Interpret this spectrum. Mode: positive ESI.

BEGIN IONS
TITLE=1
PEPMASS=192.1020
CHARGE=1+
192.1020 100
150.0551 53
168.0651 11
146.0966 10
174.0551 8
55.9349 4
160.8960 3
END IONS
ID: Ion formula C11H14NO2+; adduct and structure open. Estimated probability 0.99. tR 2.4 min.
Peak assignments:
- 146.0966 C10H12N+ loss of CH2O2
- 150.0551 C8H8NO2+ loss of C3H6
- 192.1020 C11H14NO2+ precursor

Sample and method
Listed for the study as a whole: Botrytis cinerea, Bacillus subtilis
MS platform: Q Exactive HF
Method: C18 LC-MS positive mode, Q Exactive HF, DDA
Project: Botrytis-Bacillus - Interaction
